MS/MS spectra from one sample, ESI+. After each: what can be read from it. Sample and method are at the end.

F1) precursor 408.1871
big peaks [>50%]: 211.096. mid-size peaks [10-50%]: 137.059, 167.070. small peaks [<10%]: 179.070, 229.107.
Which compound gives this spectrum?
C17H30NO10+; most likely C17H26O10 as [M+NH4]+. No structure assigned. Confidence 0.99. Eluted at 1.9 min.
Peak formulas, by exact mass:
229.107 C11H17O5+ (loss of C6H13NO5)
211.096 C11H15O4+ (loss of C6H15NO6)
179.070 C10H11O3+
167.070 C9H11O3+
137.059 C8H9O2+
Candidates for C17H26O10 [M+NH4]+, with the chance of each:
Todatriol glucoside, COc1cc(CC(O)COC2OC(CO)C(O)C(O)C2O)cc(O)c1OC, p=14%
COc1cc(CC(O)CO)cc(OC)c1OC1OC(CO)C(O)C(O)C1O, p=6%
COc1cc(CC(O)COC2OC(CO)C(O)C(O)C2O)cc(OC)c1O, p=4%
other, p=76%

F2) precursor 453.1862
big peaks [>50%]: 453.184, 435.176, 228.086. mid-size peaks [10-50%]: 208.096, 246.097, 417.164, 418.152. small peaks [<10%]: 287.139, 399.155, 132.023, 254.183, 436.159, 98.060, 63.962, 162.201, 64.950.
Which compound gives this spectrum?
Best ion formula, uncertain: C21H29N2O9+. Confidence 0.52. Eluted at 1.9 min.
Peak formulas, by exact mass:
453.184 C21H29N2O9+ (precursor)
436.159 C21H26NO9+ (loss of NH3)
435.176 C21H27N2O8+ (loss of H2O)
417.164 C21H25N2O7+ (loss of 2 H2O)
399.155 C21H23N2O6+ (loss of 3 H2O)
287.139 C16H19N2O3+ (loss of C5H10O6)
246.097 C10H16NO6+
228.086 C10H14NO5+
208.096 C11H14NO3+
98.060 C5H8NO+

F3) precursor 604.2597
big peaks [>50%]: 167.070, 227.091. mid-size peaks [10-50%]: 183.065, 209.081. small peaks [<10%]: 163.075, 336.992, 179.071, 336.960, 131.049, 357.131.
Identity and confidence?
C27H42NO14+; most likely C27H38O14 as [M+NH4]+. No structure assigned. Confidence 0.98. Eluted at 2.0 min.
Peak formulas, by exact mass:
227.091 C11H15O5+
209.081 C11H13O4+
183.065 C9H11O4+
179.071 C10H11O3+
167.070 C9H11O3+
163.075 C10H11O2+
Candidates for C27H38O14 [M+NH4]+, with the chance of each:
COc1cc(C(OC2OC(CO)C(O)C(O)C2O)C(CO)Oc2c(OC)cc(CC(O)CO)cc2OC)ccc1O (in silico), p=14%
COc1cc(C(O)C(CO)Oc2c(OC)cc(CC(O)CO)cc2OC)ccc1OC1OC(CO)C(O)C(O)C1O (in silico), p=4%
other, p=82%

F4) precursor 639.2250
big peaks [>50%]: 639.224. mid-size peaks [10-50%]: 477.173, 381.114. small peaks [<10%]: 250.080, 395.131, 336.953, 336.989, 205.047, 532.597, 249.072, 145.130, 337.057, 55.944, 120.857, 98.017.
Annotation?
C28H40NaO15+; most likely C28H40O15 as [M+Na]+. No structure assigned. Confidence 0.95. Eluted at 2.1 min.
Peak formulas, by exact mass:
639.224 C28H40NaO15+ (precursor)
477.173 C22H30NaO10+ (loss of C6H10O5)
395.131 C17H24NaO9+
381.114 C16H22NaO9+
250.080 C11H15NaO5+•
249.072 C11H14NaO5+
205.047 C9H10NaO4+
Candidates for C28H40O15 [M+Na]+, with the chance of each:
COc1cc(CC(O)CO)cc(OC)c1OC(CO)C(O)c1cc(OC)c(OC2OC(CO)C(O)C(O)C2O)c(OC)c1 (in silico), p=15%
other, p=85%

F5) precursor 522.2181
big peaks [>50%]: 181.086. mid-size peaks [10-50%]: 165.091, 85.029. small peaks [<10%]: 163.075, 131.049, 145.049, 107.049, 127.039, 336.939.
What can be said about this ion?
C22H36NO13+; most likely C22H32O13 as [M+NH4]+. No structure assigned. Confidence 0.98. Eluted at 3.1 min.
Peak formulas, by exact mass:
181.086 C10H13O3+
165.091 C10H13O2+
163.075 C10H11O2+
131.049 C9H7O+
127.039 C6H7O3+
107.049 C7H7O+
85.029 C4H5O2+

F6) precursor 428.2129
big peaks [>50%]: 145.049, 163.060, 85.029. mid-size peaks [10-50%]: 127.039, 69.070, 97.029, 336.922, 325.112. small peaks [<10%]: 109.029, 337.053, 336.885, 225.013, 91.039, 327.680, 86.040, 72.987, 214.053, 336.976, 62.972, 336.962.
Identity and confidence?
C17H34NO11+; most likely C17H30O11 as [M+NH4]+. No structure assigned. Confidence 0.98. Eluted at 3.3 min.
Peak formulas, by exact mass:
325.112 C12H21O10+ (loss of C5H13NO)
163.060 C6H11O5+
127.039 C6H7O3+
109.029 C6H5O2+
97.029 C5H5O2+
85.029 C4H5O2+
69.070 C5H9+
Candidates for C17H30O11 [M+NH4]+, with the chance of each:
CC(C)=CCOC1OC(COC2OC(CO)C(O)C(O)C2O)C(O)C(O)C1O, p=27%
Lentztrehalose B, CC(C)=CCOC1C(CO)OC(OC2OC(CO)C(O)C(O)C2O)C(O)C1O, p=3%
other, p=70%

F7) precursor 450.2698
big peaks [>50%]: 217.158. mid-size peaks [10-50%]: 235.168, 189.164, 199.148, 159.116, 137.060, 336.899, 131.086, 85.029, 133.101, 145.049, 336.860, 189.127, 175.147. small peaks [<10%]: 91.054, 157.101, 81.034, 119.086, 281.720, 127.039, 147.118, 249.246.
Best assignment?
C21H40NO9+; most likely C21H36O9 as [M+NH4]+. No structure assigned. Confidence 0.99. Eluted at 3.5 min.
Peak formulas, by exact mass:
235.168 C15H23O2+
217.158 C15H21O+
199.148 C15H19+
189.164 C14H21+
189.127 C13H17O+
175.147 C13H19+
159.116 C12H15+
157.101 C12H13+
137.060 C8H9O2+
133.101 C10H13+
131.086 C10H11+
127.039 C6H7O3+
119.086 C9H11+
91.054 C7H7+
85.029 C4H5O2+
81.034 C5H5O+

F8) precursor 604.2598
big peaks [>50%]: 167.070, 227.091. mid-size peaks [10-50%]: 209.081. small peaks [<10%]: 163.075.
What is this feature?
C27H42NO14+; most likely C27H38O14 as [M+NH4]+. No structure assigned. Confidence 0.98. Eluted at 3.6 min.
Peak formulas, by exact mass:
227.091 C11H15O5+
209.081 C11H13O4+
167.070 C9H11O3+
Candidates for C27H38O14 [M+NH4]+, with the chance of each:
COc1cc(C(OC2OC(CO)C(O)C(O)C2O)C(CO)Oc2c(OC)cc(CC(O)CO)cc2OC)ccc1O (in silico), p=14%
COc1cc(C(O)C(CO)Oc2c(OC)cc(CC(O)CO)cc2OC)ccc1OC1OC(CO)C(O)C(O)C1O (in silico), p=4%
other, p=82%

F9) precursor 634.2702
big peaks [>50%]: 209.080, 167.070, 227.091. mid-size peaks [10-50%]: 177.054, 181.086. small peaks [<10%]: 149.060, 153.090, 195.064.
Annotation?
C28H44NO15+; most likely C28H40O15 as [M+NH4]+. No structure assigned. Confidence 0.99. Eluted at 3.6 min.
Peak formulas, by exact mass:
227.091 C11H15O5+
209.080 C11H13O4+
181.086 C10H13O3+
177.054 C10H9O3+
167.070 C9H11O3+
149.060 C9H9O2+

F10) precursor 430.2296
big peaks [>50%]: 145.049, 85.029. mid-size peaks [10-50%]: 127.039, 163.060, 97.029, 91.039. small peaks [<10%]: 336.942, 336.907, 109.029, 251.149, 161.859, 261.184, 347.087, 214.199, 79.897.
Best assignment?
C17H36NO11+; most likely C17H32O11 as [M+NH4]+. No structure assigned. Likely class: Fatty Acyls. Confidence 0.92. Eluted at 3.6 min.
Peak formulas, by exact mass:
251.149 C11H23O6+ (loss of C6H13NO5)
163.060 C6H11O5+
127.039 C6H7O3+
109.029 C6H5O2+
97.029 C5H5O2+
91.039 C3H7O3+
85.029 C4H5O2+
Candidates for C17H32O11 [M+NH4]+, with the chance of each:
CCCCCOC1OC(CO)C(OC2OC(CO)C(O)C(O)C2O)C(O)C1O, p=6%
CCCC(C)OC1OC(COC2OC(CO)C(O)C(O)C2O)C(O)C(O)C1O, p=4%
Isopentyl gentiobioside, CC(C)CCOC1OC(COC2OC(CO)C(O)C(O)C2O)C(O)C(O)C1O, p=3%
other, p=87%

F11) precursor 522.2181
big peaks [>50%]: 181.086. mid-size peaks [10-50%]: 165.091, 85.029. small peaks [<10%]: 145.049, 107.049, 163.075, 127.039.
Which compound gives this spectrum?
C22H36NO13+; most likely C22H32O13 as [M+NH4]+. No structure assigned. Confidence 0.99. Eluted at 3.6 min.
Peak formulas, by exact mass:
181.086 C10H13O3+
165.091 C10H13O2+
163.075 C10H11O2+
107.049 C7H7O+
85.029 C4H5O2+

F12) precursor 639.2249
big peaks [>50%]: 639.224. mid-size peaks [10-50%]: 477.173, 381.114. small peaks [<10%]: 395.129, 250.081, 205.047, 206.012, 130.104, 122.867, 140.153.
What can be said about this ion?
C28H40NaO15+; most likely C28H40O15 as [M+Na]+. No structure assigned. Confidence 0.98. Eluted at 3.7 min.
Peak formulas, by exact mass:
639.224 C28H40NaO15+ (precursor)
477.173 C22H30NaO10+ (loss of C6H10O5)
381.114 C16H22NaO9+
250.081 C11H15NaO5+•
205.047 C9H10NaO4+
Candidates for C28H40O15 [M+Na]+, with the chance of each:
COc1cc(CC(O)CO)cc(OC)c1OC(CO)C(O)c1cc(OC)c(OC2OC(CO)C(O)C(O)C2O)c(OC)c1 (in silico), p=15%
other, p=85%

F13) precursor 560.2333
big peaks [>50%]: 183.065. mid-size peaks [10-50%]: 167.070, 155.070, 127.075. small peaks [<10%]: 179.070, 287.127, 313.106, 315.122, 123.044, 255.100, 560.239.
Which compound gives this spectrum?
C25H38NO13+; most likely C25H34O13 as [M+NH4]+. No structure assigned. Confidence 0.99. Eluted at 3.7 min.
Peak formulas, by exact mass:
560.239 C25H38NO13+ (precursor)
287.127 C17H19O4+
183.065 C9H11O4+
179.070 C10H11O3+
167.070 C9H11O3+
155.070 C8H11O3+
127.075 C7H11O2+

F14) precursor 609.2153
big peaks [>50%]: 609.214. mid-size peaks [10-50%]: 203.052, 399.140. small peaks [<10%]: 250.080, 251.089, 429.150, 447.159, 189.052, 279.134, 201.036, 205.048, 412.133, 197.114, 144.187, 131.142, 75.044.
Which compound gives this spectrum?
C27H38NaO14+; most likely C27H38O14 as [M+Na]+. No structure assigned. Confidence 0.96. Eluted at 3.7 min.
Peak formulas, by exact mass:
609.214 C27H38NaO14+ (precursor)
429.150 C21H26NaO8+ (loss of C6H12O6)
399.140 C20H24NaO7+
279.134 C17H20NaO2+
251.089 C11H16NaO5+
250.080 C11H15NaO5+•
205.048 C9H10NaO4+
203.052 C6H12NaO6+
201.036 C6H10NaO6+
189.052 C9H10NaO3+
131.142 C8H19O+
75.044 C3H7O2+
Candidates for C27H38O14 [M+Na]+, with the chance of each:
COc1cc(C(OC2OC(CO)C(O)C(O)C2O)C(CO)Oc2c(OC)cc(CC(O)CO)cc2OC)ccc1O (in silico), p=15%
other, p=85%

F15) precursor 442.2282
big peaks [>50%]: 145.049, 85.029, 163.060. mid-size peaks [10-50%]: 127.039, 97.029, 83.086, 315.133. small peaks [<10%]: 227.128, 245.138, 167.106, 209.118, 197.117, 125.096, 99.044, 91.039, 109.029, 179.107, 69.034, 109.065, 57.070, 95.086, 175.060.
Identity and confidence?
C18H36NO11+; most likely C18H32O11 as [M+NH4]+. No structure assigned. Likely class: Fatty Acyls. Confidence 0.97. Eluted at 3.7 min.
Peak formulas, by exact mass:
245.138 C12H21O5+ (loss of C6H15NO6)
227.128 C12H19O4+
209.118 C12H17O3+
197.117 C11H17O3+
167.106 C10H15O2+
163.060 C6H11O5+
127.039 C6H7O3+
125.096 C8H13O+
99.044 C5H7O2+
97.029 C5H5O2+
91.039 C3H7O3+
85.029 C4H5O2+
83.086 C6H11+

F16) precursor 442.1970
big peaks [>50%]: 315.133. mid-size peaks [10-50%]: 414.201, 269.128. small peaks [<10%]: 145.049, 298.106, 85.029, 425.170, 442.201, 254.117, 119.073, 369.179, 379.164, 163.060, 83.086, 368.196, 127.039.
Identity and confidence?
C23H28N3O6+; most likely C23H27N3O6 as [M+H]+. No structure assigned. Confidence 0.96. Eluted at 3.8 min.
Peak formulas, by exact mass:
442.201 C23H28N3O6+ (precursor)
425.170 C23H25N2O6+ (loss of NH3)
414.201 C22H28N3O5+ (loss of CO)
379.164 C22H23N2O4+ (loss of CH5NO2)
369.179 C21H25N2O4+ (loss of C2H3NO2)
315.133 C17H19N2O4+ (loss of C6H9NO2)
298.106 C17H16NO4+ (loss of C6H12N2O2)
269.128 C16H17N2O2+ (loss of C7H11NO4)
254.117 C16H16NO2+ (loss of C7H12N2O4)
163.060 C6H11O5+
85.029 C4H5O2+
Candidates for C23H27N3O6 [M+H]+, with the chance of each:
CC(C)C1NC(=O)C(N)Cc2ccc(O)c(c2)Oc2ccc(cc2)CC(C(=O)O)NC1=O (in silico), p=17%
other, p=83%

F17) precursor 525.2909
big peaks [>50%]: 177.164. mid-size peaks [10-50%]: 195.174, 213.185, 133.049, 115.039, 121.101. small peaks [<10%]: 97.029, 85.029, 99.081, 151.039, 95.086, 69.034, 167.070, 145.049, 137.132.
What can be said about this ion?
Composition C24H45O12+; not identified further. Likely class: Prenol lipids. Confidence 1.00. Eluted at 3.9 min.
Peak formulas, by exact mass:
213.185 C13H25O2+
195.174 C13H23O+
177.164 C13H21+
151.039 C8H7O3+
133.049 C5H9O4+
121.101 C9H13+
115.039 C5H7O3+
99.081 C6H11O+
97.029 C5H5O2+
95.086 C7H11+
85.029 C4H5O2+

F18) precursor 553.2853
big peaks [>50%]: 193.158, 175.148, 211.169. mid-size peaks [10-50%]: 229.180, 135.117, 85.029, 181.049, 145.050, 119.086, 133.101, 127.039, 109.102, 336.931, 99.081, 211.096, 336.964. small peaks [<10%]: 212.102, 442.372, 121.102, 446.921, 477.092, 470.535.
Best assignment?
C25H45O13+; most likely C25H44O13 as [M+H]+. No structure assigned. Confidence 0.92. Eluted at 3.9 min.
Peak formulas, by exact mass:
229.180 C13H25O3+
211.169 C13H23O2+
211.096 C11H15O4+
193.158 C13H21O+
181.049 C9H9O4+
175.148 C13H19+
135.117 C10H15+
133.101 C10H13+
127.039 C6H7O3+
119.086 C9H11+
109.102 C8H13+
99.081 C6H11O+
85.029 C4H5O2+

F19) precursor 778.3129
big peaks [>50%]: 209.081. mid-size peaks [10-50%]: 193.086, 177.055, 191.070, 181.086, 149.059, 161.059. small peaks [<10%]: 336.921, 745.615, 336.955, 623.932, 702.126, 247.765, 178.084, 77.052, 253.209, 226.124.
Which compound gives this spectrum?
C34H52NO19+; most likely C34H48O19 as [M+NH4]+. No structure assigned. Confidence 0.96. Eluted at 4.0 min.
Peak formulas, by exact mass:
209.081 C11H13O4+
193.086 C11H13O3+
191.070 C11H11O3+
181.086 C10H13O3+
177.055 C10H9O3+
161.059 C10H9O2+
149.059 C9H9O2+

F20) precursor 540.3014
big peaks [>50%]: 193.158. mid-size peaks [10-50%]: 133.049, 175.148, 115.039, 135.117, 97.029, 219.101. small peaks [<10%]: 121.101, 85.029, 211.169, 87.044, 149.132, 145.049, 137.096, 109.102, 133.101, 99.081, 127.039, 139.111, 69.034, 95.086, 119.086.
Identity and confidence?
C24H46NO12+; most likely C24H42O12 as [M+NH4]+. No structure assigned. Confidence 0.96. Eluted at 4.0 min.
Peak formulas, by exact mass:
219.101 C13H15O3+
211.169 C13H23O2+
193.158 C13H21O+
175.148 C13H19+
149.132 C11H17+
139.111 C9H15O+
137.096 C9H13O+
135.117 C10H15+
133.101 C10H13+
133.049 C5H9O4+
127.039 C6H7O3+
121.101 C9H13+
119.086 C9H11+
115.039 C5H7O3+
109.102 C8H13+
99.081 C6H11O+
97.029 C5H5O2+
95.086 C7H11+
87.044 C4H7O2+
85.029 C4H5O2+
69.034 C4H5O+

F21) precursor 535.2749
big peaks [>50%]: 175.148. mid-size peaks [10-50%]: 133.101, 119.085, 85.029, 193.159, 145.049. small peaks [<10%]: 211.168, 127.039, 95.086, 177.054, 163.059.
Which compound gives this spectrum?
Composition C25H43O12+; not identified further. Confidence 0.99. Eluted at 4.0 min.
Peak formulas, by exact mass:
211.168 C13H23O2+
193.159 C13H21O+
175.148 C13H19+
133.101 C10H13+
127.039 C6H7O3+
119.085 C9H11+
85.029 C4H5O2+

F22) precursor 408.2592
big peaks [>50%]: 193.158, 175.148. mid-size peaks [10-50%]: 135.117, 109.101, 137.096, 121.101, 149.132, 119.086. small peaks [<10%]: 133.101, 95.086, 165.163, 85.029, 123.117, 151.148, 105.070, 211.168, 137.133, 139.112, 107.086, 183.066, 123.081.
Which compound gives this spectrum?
C19H38NO8+; most likely C19H34O8 as [M+NH4]+. No structure assigned. Confidence 0.98. Eluted at 4.0 min.
Peak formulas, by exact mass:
211.168 C13H23O2+ (loss of C6H15NO6)
193.158 C13H21O+
175.148 C13H19+
165.163 C12H21+
151.148 C11H19+
149.132 C11H17+
139.112 C9H15O+
137.133 C10H17+
137.096 C9H13O+
135.117 C10H15+
133.101 C10H13+
123.117 C9H15+
121.101 C9H13+
119.086 C9H11+
109.101 C8H13+
105.070 C8H9+
95.086 C7H11+
85.029 C4H5O2+

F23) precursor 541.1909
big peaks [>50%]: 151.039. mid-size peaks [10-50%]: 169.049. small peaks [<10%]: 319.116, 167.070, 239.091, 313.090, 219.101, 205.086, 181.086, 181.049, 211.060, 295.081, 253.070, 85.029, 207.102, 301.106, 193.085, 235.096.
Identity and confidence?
C25H33O13+; most likely C25H32O13 as [M+H]+. No structure assigned. Confidence 0.94. Eluted at 4.1 min.
Peak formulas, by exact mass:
319.116 C17H19O6+
313.090 C14H17O8+
239.091 C12H15O5+
219.101 C13H15O3+
205.086 C12H13O3+
181.086 C10H13O3+
169.049 C8H9O4+
167.070 C9H11O3+
151.039 C8H7O3+

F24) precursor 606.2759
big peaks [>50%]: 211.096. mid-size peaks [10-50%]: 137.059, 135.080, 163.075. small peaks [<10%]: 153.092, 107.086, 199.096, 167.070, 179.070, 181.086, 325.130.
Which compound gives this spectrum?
C27H44NO14+; most likely C27H40O14 as [M+NH4]+. No structure assigned. Confidence 0.97. Eluted at 4.1 min.
Peak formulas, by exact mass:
211.096 C11H15O4+
199.096 C10H15O4+
181.086 C10H13O3+
179.070 C10H11O3+
167.070 C9H11O3+
163.075 C10H11O2+
153.092 C9H13O2+
137.059 C8H9O2+
135.080 C9H11O+
107.086 C8H11+

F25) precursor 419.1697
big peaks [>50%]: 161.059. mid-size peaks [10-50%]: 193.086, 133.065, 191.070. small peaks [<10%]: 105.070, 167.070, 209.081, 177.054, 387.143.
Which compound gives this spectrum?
Composition C22H27O8+; not identified further. Confidence 1.00. Eluted at 4.2 min.
Peak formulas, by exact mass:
193.086 C11H13O3+
191.070 C11H11O3+
161.059 C10H9O2+
133.065 C9H9O+
105.070 C8H9+
Candidates, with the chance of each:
COc1cc(C(O)C(CO)Oc2c(OC)cc(C=CCO)cc2OC)cc(OC)c1O as [M+H-H2O]+, p=9%
syringaresinol, COc1cc(C2OCC3C(c4cc(OC)c(O)c(OC)c4)OCC23)cc(OC)c1O as [M+H]+, p=6%
other, p=85%

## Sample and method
Organism or sample type: Pachypodium succulentum
MS platform: Orbitrap Fusion
Setting: botanical garden, adult live plants
Material: stem
Dataset: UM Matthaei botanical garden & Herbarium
